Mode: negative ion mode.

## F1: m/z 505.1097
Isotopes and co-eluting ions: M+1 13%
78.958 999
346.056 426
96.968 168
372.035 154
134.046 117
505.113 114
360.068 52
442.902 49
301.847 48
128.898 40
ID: C16H22N6O11P-; most likely C16H23N6O11P as [M-H]-. No structure assigned. (p = 0.91). RT = 5.3 min Collision energy 40.
Chance of each structure for C16H23N6O11P [M-H]-: COC(=O)C(NC(=O)Nc1ncnc2c1ncn2C1OC(COP(=O)(O)O)C(O)C1O)C(C)O (in silico), p=0.15; other, p=0.85
Peaks: 78.958 O3P-; 96.968 H2O4P-

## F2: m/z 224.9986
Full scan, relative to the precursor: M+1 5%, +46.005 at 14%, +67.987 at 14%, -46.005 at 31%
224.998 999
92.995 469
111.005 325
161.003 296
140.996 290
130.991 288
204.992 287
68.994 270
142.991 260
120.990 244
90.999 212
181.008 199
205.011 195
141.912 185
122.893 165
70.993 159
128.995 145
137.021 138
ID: Ion formula C5H3F6O3-; adduct and structure open. (p = 0.94). RT = 5.3 min Collision energy 40.
Peaks: 68.994 CF3- (C4H3F3O3 lost); 70.993 C3FO- (C2H3F5O2 lost); 90.999 C3HF2O- (C2H2F4O2 lost); 92.995 C3F3- (C2H3F3O3 lost); 111.005 C3H2F3O- (C2HF3O2 lost); 120.990 C4F3O- (CH3F3O2 lost); 128.995 C3HF4O- (C2H2F2O2 lost); 130.991 C3F5- (C2H3FO3 lost); 140.996 C4HF4O- (CH2F2O2 lost); 142.991 C4F5- (CH3FO3 lost); 161.003 C4H2F5O- (CHFO2 lost); 181.008 C4H3F6O- (CO2 lost); 204.992 C5H2F5O3- (HF lost); 224.998 C5H3F6O3- precursor

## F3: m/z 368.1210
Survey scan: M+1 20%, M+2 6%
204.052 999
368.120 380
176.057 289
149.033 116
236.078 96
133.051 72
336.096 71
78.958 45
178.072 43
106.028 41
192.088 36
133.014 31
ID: C14H18N5O7-; most likely C14H19N5O7 as [M-H]-. No structure assigned. (p = 0.98). RT = 5.3 min Collision energy 40.
Chance of each structure for C14H19N5O7 [M-H]-: N2-(1-Methoxycarbonylethyl)guanosine, COC(=O)C(C)Nc1nc2c(ncn2C2OC(CO)C(O)C2O)c(=O)[nH]1, p=0.46; other, p=0.54
Peaks: 236.078 C9H10N5O3- (C5H8O4 lost); 336.096 C13H14N5O6- (CH4O lost); 368.120 C14H18N5O7- precursor

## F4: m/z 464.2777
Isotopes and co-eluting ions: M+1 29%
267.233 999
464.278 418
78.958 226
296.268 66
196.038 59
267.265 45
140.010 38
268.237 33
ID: LPE 17:1, C22H44NO7P, [M-H]-; lysophosphatidylethanolamine by its class-specific fragments. The chain is known only by its carbons and double bonds. RT = 5.3 min Collision energy 40.
Peaks: 78.958 O3P-; 267.233 C17H31O2- (C5H12NO5P lost); 267.265 C18H35O- (C4H8NO6P lost); 464.278 C22H43NO7P- precursor

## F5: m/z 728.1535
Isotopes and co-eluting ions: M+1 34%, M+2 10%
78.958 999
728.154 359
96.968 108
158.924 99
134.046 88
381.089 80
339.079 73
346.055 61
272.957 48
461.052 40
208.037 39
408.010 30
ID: C23H36N7O14P2S-; most likely C23H37N7O14P2S as [M-H]-. No structure assigned. (p = 0.97). RT = 5.4 min Collision energy 40.
Chance of each structure for C23H37N7O14P2S [M-H]-: 3'-dephospho-acetyl-coenzyme A, CC(=O)SCCNC(=O)CCNC(=O)C(O)C(C)(C)COP(=O)(O)OP(=O)(O)OCC1OC(n2cnc3c(N)ncnc32)C(O)C1O, p=0.43; other, p=0.57
Peaks: 78.958 O3P-; 96.968 H2O4P-; 728.154 C23H36N7O14P2S- precursor

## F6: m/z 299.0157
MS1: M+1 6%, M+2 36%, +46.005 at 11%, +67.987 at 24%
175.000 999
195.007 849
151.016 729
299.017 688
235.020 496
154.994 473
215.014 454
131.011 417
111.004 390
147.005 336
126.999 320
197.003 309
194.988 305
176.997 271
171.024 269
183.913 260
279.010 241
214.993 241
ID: Ion formula C8H6F7O4-; adduct and structure open. (p = 0.99). RT = 5.4 min Collision energy 40.
Peaks: 131.011 C6H2F3- (C2H4F4O4 lost); 147.005 C6H2F3O- (C2H4F4O3 lost); 171.024 C6H4F5- (C2H2F2O4 lost); 175.000 C4H3F4O3- (C4H3F3O lost); 235.020 C7H5F6O2- (CHFO2 lost); 279.010 C8H5F6O4- (HF lost); 299.017 C8H6F7O4- precursor

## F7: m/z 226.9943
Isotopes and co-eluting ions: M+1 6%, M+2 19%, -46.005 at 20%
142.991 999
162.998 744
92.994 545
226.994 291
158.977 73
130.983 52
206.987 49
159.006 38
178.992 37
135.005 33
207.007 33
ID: Ion formula C5H2F7O2-; adduct and structure open. (p = 0.99). RT = 5.4 min Collision energy 40.
Peaks: 92.994 C3F3- (C2H2F4O2 lost); 142.991 C4F5- (CH2F2O2 lost); 162.998 C4HF6- (CHFO2 lost); 206.987 C5HF6O2- (HF lost); 226.994 C5H2F7O2- precursor

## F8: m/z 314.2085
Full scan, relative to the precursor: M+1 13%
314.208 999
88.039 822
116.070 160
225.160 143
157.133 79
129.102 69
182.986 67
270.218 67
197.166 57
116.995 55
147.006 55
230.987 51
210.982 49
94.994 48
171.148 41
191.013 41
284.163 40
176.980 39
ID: C15H28N3O4-; most likely C15H29N3O4 as [M-H]-. No structure assigned. (p = 0.94). RT = 5.4 min Collision energy 40.
Chance of each structure for C15H29N3O4 [M-H]-: Leu-Leu-Ala, CC(C)CC(N)C(=O)NC(CC(C)C)C(=O)NC(C)C(=O)O, p=0.13; Ile-Leu-Ala, CCC(C)C(N)C(=O)NC(CC(C)C)C(=O)NC(C)C(=O)O, p=0.03; other, p=0.84
Peaks: 88.039 C3H6NO2-; 116.070 C5H10NO2- (C10H18N2O2 lost); 116.995 C2HN2O4- (C13H27N lost); 129.102 C6H13N2O- (C9H15NO3 lost); 157.133 C8H17N2O- (C7H11NO3 lost); 171.148 C9H19N2O- (C6H9NO3 lost); 197.166 C11H21N2O- (C4H7NO3 lost); 225.160 C12H21N2O2- (C3H7NO2 lost); 270.218 C14H28N3O2- (CO2 lost); 314.208 C15H28N3O4- precursor

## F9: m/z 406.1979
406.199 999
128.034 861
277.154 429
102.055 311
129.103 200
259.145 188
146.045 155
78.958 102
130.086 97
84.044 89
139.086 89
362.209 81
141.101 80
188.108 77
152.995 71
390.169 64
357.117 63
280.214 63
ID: Ion formula C20H28N3O6-; adduct and structure open. (p = 1.00). RT = 5.4 min Collision energy 40.
Peaks: 84.044 C4H6NO-; 102.055 C4H8NO2-; 128.034 C5H6NO3-; 129.103 C6H13N2O-; 130.086 C6H12NO2-; 139.086 C7H11N2O-; 141.101 C7H13N2O-; 146.045 C5H8NO4-; 188.108 C12H14NO-; 259.145 C15H19N2O2- (C5H9NO4 lost); 277.154 C15H21N2O3- (C5H7NO3 lost); 362.209 C19H28N3O4- (CO2 lost); 406.199 C20H28N3O6- precursor

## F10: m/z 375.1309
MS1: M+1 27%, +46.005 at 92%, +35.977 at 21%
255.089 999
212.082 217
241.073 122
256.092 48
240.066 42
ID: Level 2: Riboflavin | C17H20N4O6 | [M-H]- | Cc1cc2nc3c(=O)[nH]c(=O)nc-3n(CC(O)C(O)C(O)CO)c2cc1C No standard was run, so an isomer is possible. RT = 5.4 min Collision energy 40.
Peaks: 212.082 C12H10N3O- (C5H9NO5 lost); 240.066 C14H10NO3- (C3H9N3O3 lost); 255.089 C13H11N4O2- (piece *Cn1c2nc(=O)[nH]c(=O)c-2nc2cc(C)c(C)cc21)

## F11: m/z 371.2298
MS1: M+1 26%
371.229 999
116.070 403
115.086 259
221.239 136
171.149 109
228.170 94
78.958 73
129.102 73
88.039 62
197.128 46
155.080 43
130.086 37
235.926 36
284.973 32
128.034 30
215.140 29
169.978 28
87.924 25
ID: C17H31N4O5-; most likely C17H32N4O5 as [M-H]-. No structure assigned. Likely class: Polypeptides. (p = 0.98). RT = 5.4 min Collision energy 40.
Chance of each structure for C17H32N4O5 [M-H]-: CC(C)C(N)C(=O)NCC(=O)NC(C(=O)NC(C(=O)O)C(C)C)C(C)C (in silico), p=0.11; other, p=0.89
Peaks: 88.039 C3H6NO2-; 115.086 C5H11N2O-; 116.070 C5H10NO2-; 128.034 C5H6NO3-; 129.102 C6H13N2O-; 130.086 C6H12NO2-; 155.080 C7H11N2O2-; 171.149 C9H19N2O-; 197.128 C10H17N2O2- (C7H14N2O3 lost); 215.140 C10H19N2O3- (C7H12N2O2 lost); 228.170 C11H22N3O2- (C6H9NO3 lost); 371.229 C17H31N4O5- precursor

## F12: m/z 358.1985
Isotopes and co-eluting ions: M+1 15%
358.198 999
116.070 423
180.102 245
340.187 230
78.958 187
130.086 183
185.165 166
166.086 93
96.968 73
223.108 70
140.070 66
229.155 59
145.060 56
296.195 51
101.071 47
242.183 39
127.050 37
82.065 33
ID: C16H28N3O6-; most likely C16H29N3O6 as [M-H]-. No structure assigned. (p = 0.99). RT = 5.4 min Collision energy 40.
Chance of each structure for C16H29N3O6 [M-H]-: Glu-Leu-Val, CC(C)CC(NC(=O)C(N)CCC(=O)O)C(=O)NC(C(=O)O)C(C)C, p=0.19; Glu-Ile-Val, CCC(C)C(NC(=O)C(N)CCC(=O)O)C(=O)NC(C(=O)O)C(C)C, p=0.10; other, p=0.71
Peaks: 82.065 C5H8N-; 101.071 C4H9N2O-; 116.070 C5H10NO2-; 127.050 C5H7N2O2-; 130.086 C6H12NO2-; 140.070 C7H10NO2-; 145.060 C5H9N2O3-; 166.086 C9H12NO2- (C7H16N2O4 lost); 180.102 C10H14NO2- (C6H14N2O4 lost); 185.165 C10H21N2O- (C6H7NO5 lost); 223.108 C11H15N2O3- (C5H13NO3 lost); 229.155 C11H21N2O3- (C5H7NO3 lost); 296.195 C15H26N3O3- (CH2O3 lost); 340.187 C16H26N3O5- (H2O lost); 358.198 C16H28N3O6- precursor

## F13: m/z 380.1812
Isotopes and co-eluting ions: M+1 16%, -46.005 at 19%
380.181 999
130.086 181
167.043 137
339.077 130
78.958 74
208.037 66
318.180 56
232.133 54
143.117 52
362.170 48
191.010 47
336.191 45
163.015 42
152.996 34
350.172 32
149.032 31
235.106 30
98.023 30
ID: Ion formula C16H27N3NaO6-; adduct and structure open. Another ion of the same compound would help confirm this. (p = 0.96). RT = 5.4 min Collision energy 40.
Peaks: 130.086 C6H12NO2-; 143.117 C7H15N2O-; 149.032 C5H6N2NaO2-; 167.043 C5H8N2NaO3-; 232.133 C14H18NO2- (C2H9N2NaO4 lost); 318.180 C15H25N3NaO3- (CH2O3 lost); 336.191 C15H27N3NaO4- (CO2 lost); 362.170 C16H25N3NaO5- (H2O lost); 380.181 C16H27N3NaO6- precursor

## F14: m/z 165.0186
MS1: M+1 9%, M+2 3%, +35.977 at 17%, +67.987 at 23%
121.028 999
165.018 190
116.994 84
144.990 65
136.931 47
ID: C8H5O4-; most likely C8H6O4 as [M-H]-. No structure assigned. (p = 0.91). RT = 5.5 min Collision energy 40.
Chance of each structure for C8H6O4 [M-H]-: Terephthalic acid, O=C(O)c1ccc(C(=O)O)cc1, p=0.28; other, p=0.72
Peaks: 121.028 C7H5O2- (CO2 lost); 165.018 C8H5O4- precursor

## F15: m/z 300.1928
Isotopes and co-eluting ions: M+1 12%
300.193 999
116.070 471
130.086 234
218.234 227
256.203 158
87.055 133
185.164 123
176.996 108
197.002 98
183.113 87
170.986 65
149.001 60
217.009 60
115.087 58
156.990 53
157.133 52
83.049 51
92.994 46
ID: C14H26N3O4-; most likely C14H27N3O4 as [M-H]-. No structure assigned. (p = 0.97). RT = 5.5 min Collision energy 40.
Peaks: 83.049 C5H7O-; 87.055 C3H7N2O-; 115.087 C5H11N2O- (C9H15NO3 lost); 116.070 C5H10NO2- (C9H16N2O2 lost); 130.086 C6H12NO2- (C8H14N2O2 lost); 157.133 C8H17N2O- (C6H9NO3 lost); 183.113 C9H15N2O2- (C5H11NO2 lost); 185.164 C10H21N2O- (C4H5NO3 lost); 256.203 C13H26N3O2- (CO2 lost); 300.193 C14H26N3O4- precursor

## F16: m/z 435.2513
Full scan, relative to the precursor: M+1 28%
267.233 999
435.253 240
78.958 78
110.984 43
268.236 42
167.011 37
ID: Lipid LPA 18:1 (C21H41O7P, [M-H]-); chains and positions are not fixed. (p = 0.94). RT = 5.5 min Collision energy 40.
Peaks: 78.958 O3P-; 110.984 CH4O4P-; 267.233 C17H31O2- (C4H9O5P lost); 435.253 C21H40O7P- precursor

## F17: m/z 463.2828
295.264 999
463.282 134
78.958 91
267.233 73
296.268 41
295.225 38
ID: C23H44O7P-; most likely C23H45O7P as [M-H]-. No structure assigned. Likely class: Glycerophospholipids. (p = 0.93). RT = 5.5 min Collision energy 40.
Peaks: 78.958 O3P-; 267.233 C17H31O2- (C6H13O5P lost); 295.264 C19H35O2- (C4H9O5P lost); 463.282 C23H44O7P- precursor

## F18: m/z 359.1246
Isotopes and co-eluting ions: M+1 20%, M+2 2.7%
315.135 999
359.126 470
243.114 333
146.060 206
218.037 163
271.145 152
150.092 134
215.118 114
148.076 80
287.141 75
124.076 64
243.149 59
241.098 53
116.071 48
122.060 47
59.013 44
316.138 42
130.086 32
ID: C18H19N2O6-; most likely C18H20N2O6 as [M-H]-. No structure assigned. (p = 0.97). RT = 5.5 min Collision energy 40.
Chance of each structure for C18H20N2O6 [M-H]-: CC1=C(CCC(=O)O)C(=Cc2[nH]c(C=O)c(C)c2CCC(=O)O)NC1=O (in silico), p=0.12; other, p=0.88
Peaks: 59.013 C2H3O2-; 116.071 C5H10NO2-; 122.060 C7H8NO-; 124.076 C7H10NO-; 146.060 C9H8NO-; 148.076 C9H10NO-; 150.092 C9H12NO-; 215.118 C13H15N2O- (C5H4O5 lost); 241.098 C14H13N2O2- (C4H6O4 lost); 243.114 C14H15N2O2- (C4H4O4 lost); 243.149 C15H19N2O- (C3O5 lost); 271.145 C16H19N2O2- (C2O4 lost); 287.141 C16H19N2O3- (C2O3 lost); 315.135 C17H19N2O4- (CO2 lost); 359.126 C18H19N2O6- precursor

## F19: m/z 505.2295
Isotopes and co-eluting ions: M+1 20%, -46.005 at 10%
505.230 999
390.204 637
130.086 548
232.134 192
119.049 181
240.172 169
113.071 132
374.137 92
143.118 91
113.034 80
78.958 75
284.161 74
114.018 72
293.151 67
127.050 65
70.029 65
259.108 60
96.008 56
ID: Ion formula C24H33N4O8-; adduct and structure open. (p = 0.97). RT = 5.5 min Collision energy 40.
Peaks: 70.029 C3H4NO-; 96.008 C4H2NO2-; 113.034 C4H5N2O2-; 113.071 C5H9N2O-; 114.018 C4H4NO3-; 119.049 C8H7O-; 127.050 C5H7N2O2-; 130.086 C6H12NO2-; 143.118 C7H15N2O-; 232.134 C14H18NO2-; 259.108 C14H15N2O3-; 505.230 C24H33N4O8- precursor

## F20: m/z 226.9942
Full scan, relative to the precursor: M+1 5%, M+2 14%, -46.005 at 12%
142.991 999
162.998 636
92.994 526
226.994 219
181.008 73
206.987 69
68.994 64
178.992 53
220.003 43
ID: Ion formula C5H2F7O2-; adduct and structure open. (p = 0.97). RT = 5.6 min Collision energy 40.
Peaks: 68.994 CF3- (C4H2F4O2 lost); 92.994 C3F3- (C2H2F4O2 lost); 142.991 C4F5- (CH2F2O2 lost); 162.998 C4HF6- (CHFO2 lost); 178.992 C4HF6O- (CHFO lost); 206.987 C5HF6O2- (HF lost); 226.994 C5H2F7O2- precursor

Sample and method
Sample origin: Edwardsiella tarda
Acquired on: Agilent 6470A
Treatment: exogenous L-arginine
Time: 5 h
Medium: M9 minimal medium
Material: Bacterial cells
Strain: ATCC 15947
Sample metadata: sample source: Wild-type
Data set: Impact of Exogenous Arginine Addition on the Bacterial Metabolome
